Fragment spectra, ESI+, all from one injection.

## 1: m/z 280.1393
INTENSE, 50-100% | 216.1243 [C10H18NO4+]
MODERATE, 10-50% | 180.1012 [C10H14NO2+]; 198.1127 [C10H16NO3+]; 217.1277; 221.0195; 244.1181 [C11H18NO5+]; 262.1293 [C11H20NO6+]
FAINT, 0-10% | 97.0289 [C5H5O2+]; 104.1053; 114.0910 [C6H12NO+]; 150.0770 [C5H12NO4+]; 154.0851; 161.0703; 162.0481
Annotation: C11H22NO7+; most likely C11H21NO7 as [M+H]+. No structure assigned. Likely class: Carboxylic acids and derivatives. Estimated probability 0.95. Observed at 0.3 min.
Candidates for C11H21NO7 [M+H]+, with the chance of each: CC(C)C(NCC(=O)C(O)C(O)C(O)CO)C(=O)O, p=0.22; N-(1-Deoxy-1-fructosyl)valine, CC(C)C(NCC1(O)OC(CO)C(O)C1O)C(=O)O, p=0.20; N-(1-deoxy-fructopyranos-1-yl)-valine betaine, CC(C)C(NCC1(O)OCC(O)C(O)C1O)C(=O)O, p=0.19; CC(C)C(NC(C=O)C(O)C(O)C(O)CO)C(=O)O, p=0.08; none of these, p=0.31

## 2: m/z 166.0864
INTENSE, 50-100% | 103.0544 [C8H7+]; 120.0807 [C8H10N+]
MODERATE, 10-50% | 104.0575; 121.0846
FAINT, 0-10% | 77.0398; 91.0544 [C7H7+]; 92.0591; 93.0706 [C7H9+]; 102.0470; 107.0484; 118.0648; 119.0725
Annotation: Ion formula C9H12NO2+; adduct and structure open. Estimated probability 1.00. Observed at 0.5 min.

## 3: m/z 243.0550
INTENSE, 50-100% | 125.0041 [C4H3N3S+•]; 126.0120 [C4H4N3S+]
MODERATE, 10-50% | 120.0801; 144.0233 [C4H6N3OS+]
FAINT, 0-10% | 83.9933; 99.0008 [C3H3N2S+]; 100.9979; 103.0501; 110.0263; 127.0134; 128.0063; 141.0010 [C6H5O2S+]; 156.0249; 166.0857
Annotation: C8H11N4O3S+; most likely C8H10N4O3S as [M+H]+. No structure assigned. Estimated probability 0.78. Observed at 0.5 min.
Candidates for C8H10N4O3S [M+H]+, with the chance of each: CON=C(C(=O)NCC=O)c1csc(N)n1, p=0.46; none of these, p=0.54

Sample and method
Organism: Homo sapiens
Acquired on: maXis
Study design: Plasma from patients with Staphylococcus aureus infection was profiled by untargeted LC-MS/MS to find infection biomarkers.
Material: plasma
Data set: S aureus infection biomarkers
Repository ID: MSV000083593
